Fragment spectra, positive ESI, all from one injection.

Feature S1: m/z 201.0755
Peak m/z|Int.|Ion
81.0339|3|
90.9481|3|
95.0494|4|
99.0444|78|C5H7O2+
109.0286|38|C6H5O2+ (C3H8O3 lost)
113.9637|3|
123.0441|16|C7H7O2+ (C2H6O3 lost)
127.0390|100|C6H7O3+ (C3H6O2 lost)
128.9507|10|
129.9538|7|
131.9743|3|
137.9639|4|
141.0544|5|C7H9O3+ (C2H4O2 lost)
151.0388|23|C8H7O3+ (CH6O2 lost)
155.9744|6|
169.0493|28|C8H9O4+ (CH4O lost)
177.9562|4|
Call: Ion C9H13O5+, likely [M+H]+ of C9H12O5; structure open. It comes off at 19 s.

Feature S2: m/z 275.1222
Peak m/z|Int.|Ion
95.0607|14|C5H7N2+
113.0711|100|C5H9N2O+
275.1234|10|C11H19N2O6+ precursor
Call: Ion C11H19N2O6+, likely [M+H]+ of C11H18N2O6; structure open. Class: Organooxygen compounds. It comes off at 35 s.
Possible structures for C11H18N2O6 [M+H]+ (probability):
- OCC1OC(OCCc2cnc[nH]2)C(O)C(O)C1O (in silico), p=0.20
- other, p=0.80

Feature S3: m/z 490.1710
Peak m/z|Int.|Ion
84.0449|4|C4H6NO+
85.0289|1|C4H5O2+
86.0967|1|
97.0287|2|C5H5O2+
102.0552|2|C4H8NO2+
104.1081|1|
130.0499|6|C5H8NO3+
132.1023|1|C6H14NO2+
140.8183|1|
148.0604|15|C5H10NO4+
234.0760|1|C12H12NO4+
236.0905|1|
328.1182|2|C18H18NO5+
396.1421|1|
414.1560|1|C22H24NO7+ (C2H4O3 lost)
440.1324|1|
444.1626|1|
446.1824|4|C23H28NO8+ (CO2 lost)
454.1511|1|C24H24NO8+ (2 H2O lost)
472.1594|20|C24H26NO9+ (H2O lost)
490.1701|100|C24H28NO10+ precursor
Call: Formula only (level 4): C24H27NO10, [M+H]+. It comes off at 40 s.

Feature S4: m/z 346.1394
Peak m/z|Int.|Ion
95.0608|72|C5H7N2+
190.0859|5|C11H12NO2+
208.0966|63|C11H14NO3+
302.1495|100|C16H20N3O3+ (CO2 lost)
Call: Level 4: C17H19N3O5 | [M+H]+. It comes off at 49 s.

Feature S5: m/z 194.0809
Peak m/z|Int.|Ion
107.0495|6|C7H7O+ (C3H5NO2 lost)
130.0650|2|C9H8N+ (CH2O2 + H2O lost)
134.0598|3|C8H8NO+ (C2H4O2 lost)
135.0440|54|C8H7O2+ (C2H5NO lost)
158.0600|2|C10H8NO+ (2 H2O lost)
162.0542|2|
176.0704|28|C10H10NO2+ (H2O lost)
194.0810|100|C10H12NO3+ precursor
Call: Composition C10H12NO3+; not identified further. It comes off at 54 s.

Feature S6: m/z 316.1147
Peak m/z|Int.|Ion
109.0263|100|C4H6NaO2+
147.9751|5|
182.9385|6|
184.9863|5|
232.9278|8|
287.8843|13|
291.9066|6|
309.8948|8|
310.9040|7|
Call: Composition C15H19NNaO5+; not identified further. Another ion of the same compound would help confirm this. It comes off at 84 s.

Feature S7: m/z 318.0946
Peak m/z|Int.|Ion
216.1026|3|
230.0787|5|C11H13NNaO3+ (C3H4O3 lost)
234.1120|28|C13H16NO3+ (CHNaO3 lost)
238.0832|14|C13H13NNaO2+ (CH4O4 lost)
256.0940|100|C13H15NNaO3+ (CH2O3 lost)
288.0838|5|C13H15NNaO5+ (CH2O lost)
318.0939|5|C14H17NNaO6+ precursor
Call: Composition C14H17NNaO6+; not identified further. Another ion of the same compound would help confirm this. It comes off at 89 s.

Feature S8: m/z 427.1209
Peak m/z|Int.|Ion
79.9023|5|
138.0507|6|
192.0509|5|
203.0523|87|C6H12NaO6+
205.1976|5|
215.0317|17|C10H8NaO4+
229.0469|8|C11H10NaO4+
247.0576|100|C11H12NaO5+
309.8682|8|
309.8998|10|
427.1203|59|C17H24NaO11+ precursor
Call: Ion C17H24NaO11+, likely [M+Na]+ of C17H24O11; structure open. Class: Prenol lipids. It comes off at 111 s.
Possible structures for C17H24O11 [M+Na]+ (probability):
- Theviridoside, COC(=O)C1=COC(OC2OC(CO)C(O)C(O)C2O)C2C(CO)=CCC12O, p=0.10
- COC(=O)C1=COC(OC2OC(CO)C(O)C(O)C2O)C2C(C)(O)C=CC12O (in silico), p=0.03
- other, p=0.87

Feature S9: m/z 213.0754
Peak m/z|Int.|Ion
83.0497|4|C5H7O+
111.0443|100|C6H7O2+
121.0285|21|C7H5O2+ (C3H8O3 lost)
125.0597|7|C7H9O2+ (C3H4O3 lost)
135.0440|13|C8H7O2+ (C2H6O3 lost)
139.0388|3|
153.0546|18|C8H9O3+ (C2H4O2 lost)
163.0388|8|C9H7O3+ (CH6O2 lost)
Call: Composition C10H13O5+; not identified further. It comes off at 154 s.

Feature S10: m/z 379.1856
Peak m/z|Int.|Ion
84.0813|5|C5H10N+
86.0969|13|C5H12N+
94.0654|1|C6H8N+
110.0966|2|C7H12N+
112.0758|25|C6H10NO+
126.0914|2|C7H12NO+
128.1069|7|C7H14NO+
144.1018|2|C7H14NO2+
158.0599|3|C10H8NO+
190.0860|9|C11H12NO2+
208.0965|17|C11H14NO3+
216.1380|2|C14H18NO+
285.1590|3|
287.1382|1|
301.1530|1|
317.1852|5|
319.1640|3|
329.1486|3|
335.1956|3|
337.1747|1|
361.1751|26|C19H25N2O5+ (H2O lost)
379.1857|100|C19H27N2O6+ precursor
Call: Ion C19H27N2O6+, likely [M+H]+ of C19H26N2O6; structure open. It comes off at 160 s.
Possible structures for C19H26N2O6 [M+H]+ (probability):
- COCC(=O)Nc1ccc2c(c1)C1CC(CC(=O)N(C)C)OC(CO)C1O2, p=0.33
- other, p=0.67

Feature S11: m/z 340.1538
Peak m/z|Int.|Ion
130.0651|12|C9H8N+
131.0495|9|C9H7O+
131.0730|53|C9H9N+•
132.0807|36|C9H10N+
133.0650|17|C9H9O+
144.0807|47|C10H10N+
158.0599|50|C10H8NO+
159.0440|8|C10H7O2+
177.0544|26|C10H9O3+
191.0700|12|C11H11O3+
195.0654|5|C10H11O4+
196.0691|7|
222.1280|7|C16H16N+
234.1280|10|C17H16N+
236.1430|15|C17H18N+
262.1222|30|C18H16NO+ (C2H6O3 lost)
264.1381|34|C18H18NO+ (C2H4O3 lost)
290.1174|100|C19H16NO2+ (CH6O2 lost)
296.1644|10|C19H22NO2+ (CO2 lost)
308.1280|37|C19H18NO3+ (CH4O lost)
322.1438|27|C20H20NO3+ (H2O lost)
340.1532|18|C20H22NO4+ precursor
Call: Ion C20H22NO4+, likely [M+H]+ of C20H21NO4; structure open. Class: Indoles and derivatives. It comes off at 163 s.

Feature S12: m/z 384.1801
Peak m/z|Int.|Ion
131.0493|3|
133.0648|4|
159.0442|4|C10H7O2+
174.0912|18|C11H12NO+
175.0991|100|C11H13NO+•
176.1069|26|C11H14NO+
177.0544|10|C10H9O3+
188.1069|30|C12H14NO+
191.0699|9|C11H11O3+
202.0861|31|C12H12NO2+
266.1541|3|
278.1531|3|
280.1694|7|C19H22NO+
306.1485|13|C20H20NO2+ (C2H6O3 lost)
308.1641|37|C20H22NO2+ (C2H4O3 lost)
334.1433|56|C21H20NO3+ (CH6O2 lost)
338.1743|3|
340.1901|10|
352.1539|45|C21H22NO4+ (CH4O lost)
366.1696|29|C22H24NO4+ (H2O lost)
384.1803|30|C22H26NO5+ precursor
Call: Ion C22H26NO5+, likely [M+H]+ of C22H25NO5; structure open. It comes off at 165 s.

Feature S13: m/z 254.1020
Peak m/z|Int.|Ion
135.0439|4|
148.0755|3|
150.0549|4|C8H8NO2+
176.0704|8|C10H10NO2+ (C2H6O3 lost)
180.0654|6|C9H10NO3+ (C3H6O2 lost)
194.0806|5|C10H12NO3+ (C2H4O2 lost)
204.0654|37|C11H10NO3+ (CH6O2 lost)
222.0758|15|C11H12NO4+ (CH4O lost)
240.0863|100|C11H14NO5+ (CH2 lost)
254.1019|8|C12H16NO5+ precursor
Call: Ion C12H16NO5+, likely [M+H]+ of C12H15NO5; structure open. It comes off at 167 s.

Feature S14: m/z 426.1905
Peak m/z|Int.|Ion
87.0445|13|C4H7O2+
130.0651|8|C9H8N+
131.0729|16|C9H9N+•
132.0807|10|C9H10N+
144.0806|8|C10H10N+
158.0600|5|C10H8NO+
177.0544|14|C10H9O3+
191.0700|12|C11H11O3+
216.1016|7|C13H14NO2+
217.1094|100|C13H15NO2+•
218.1173|24|C13H16NO2+
230.1171|25|C14H16NO2+
244.0964|36|C14H14NO3+
264.1377|10|C18H18NO+
322.1793|5|
348.1590|10|C22H22NO3+ (C2H6O3 lost)
350.1745|27|C22H24NO3+ (C2H4O3 lost)
376.1537|53|C23H22NO4+ (CH6O2 lost)
382.2009|10|C23H28NO4+ (CO2 lost)
394.1644|49|C23H24NO5+ (CH4O lost)
408.1801|56|C24H26NO5+ (H2O lost)
426.1909|35|C24H28NO6+ precursor
Call: Ion C24H28NO6+, likely [M+H]+ of C24H27NO6; structure open. It comes off at 173 s.

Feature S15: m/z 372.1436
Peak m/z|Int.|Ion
91.0546|3|
95.0496|7|C6H7O+
119.0493|20|C8H7O+
123.0442|29|C7H7O2+
147.0439|20|C9H7O2+
158.0598|3|
165.0546|14|C9H9O3+
190.0863|7|C11H12NO2+
208.0966|100|C11H14NO3+
372.1433|66|C20H22NO6+ precursor
Call: Ion C20H22NO6+, likely [M+H]+ of C20H21NO6; structure open. It comes off at 175 s.

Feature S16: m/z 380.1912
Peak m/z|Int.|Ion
93.0703|6|C7H9+
95.0859|39|C7H11+
105.0703|6|C8H9+
107.0857|4|
119.0856|48|C9H11+
121.1013|24|C9H13+
147.0804|29|C10H11O+
153.0906|4|C9H13O2+
165.0909|100|C10H13O2+
172.0940|6|
174.0914|11|C11H12NO+
175.0990|69|C11H13NO+•
176.1071|3|
183.1017|17|C10H15O3+
262.1077|5|C14H16NO4+
380.1894|7|C16H30NO9+ precursor
Call: Composition C16H30NO9+; not identified further. Class: Prenol lipids. It comes off at 176 s.

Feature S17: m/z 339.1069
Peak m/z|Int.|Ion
97.0288|10|C5H5O2+
117.0337|5|C8H5O+
145.0283|40|C9H5O2+
177.0545|100|C10H9O3+
203.0524|6|
Call: Composition C16H19O8+; not identified further. It comes off at 178 s.

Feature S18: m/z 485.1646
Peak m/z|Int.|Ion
85.0289|25|C4H5O2+
129.0544|8|C6H9O3+
145.0284|25|C9H5O2+
177.0545|100|C10H9O3+
287.0922|4|
339.1074|4|C16H19O8+
485.1705|4|C22H29O12+ precursor
Call: Composition C22H29O12+; not identified further. It comes off at 178 s.

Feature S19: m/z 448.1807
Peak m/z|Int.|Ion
85.0289|31|C4H5O2+
91.0547|19|C7H7+
97.0288|100|C5H5O2+
115.0392|8|C5H7O3+
127.0390|11|C6H7O3+
145.0495|15|C6H9O4+
161.0443|6|C6H9O5+
Call: Ion C19H30NO11+, likely [M+NH4]+ of C19H26O11; structure open. Class: Organooxygen compounds. It comes off at 178 s.

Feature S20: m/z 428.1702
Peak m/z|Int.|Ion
105.0701|11|C8H9+
131.0490|8|C9H7O+
133.0646|13|C9H9O+
177.0546|26|C10H9O3+
191.0699|10|C11H11O3+
202.0859|8|C12H12NO2+
213.1272|51|C15H17O+
218.0810|11|C12H12NO3+
219.0887|62|C12H13NO3+•
220.0966|62|C12H14NO3+
231.1377|60|C15H19O2+
232.0967|20|C13H14NO3+
246.0759|84|C13H12NO4+
249.1482|28|C15H21O3+
266.1535|38|C18H20NO+
334.1436|6|C21H20NO3+ (C2H6O4 lost)
350.1360|7|
352.1544|16|C21H22NO4+ (C2H4O3 lost)
378.1332|100|C22H20NO5+ (CH6O2 lost)
384.1808|7|C22H26NO5+ (CO2 lost)
410.1588|9|
428.1708|6|C23H26NO7+ precursor
Call: Ion C23H26NO7+, likely [M+H]+ of C23H25NO7; structure open. It comes off at 187 s.

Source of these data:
Sample origin: Stachytarpheta cayennensis
Mass spectrometer: Q Exactive
Preparation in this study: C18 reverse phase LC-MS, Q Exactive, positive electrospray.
Material: plant
Extract: methanol-water (4:1)
Latitude and longitude as deposited: 21.59 N, 157.96 W
Method: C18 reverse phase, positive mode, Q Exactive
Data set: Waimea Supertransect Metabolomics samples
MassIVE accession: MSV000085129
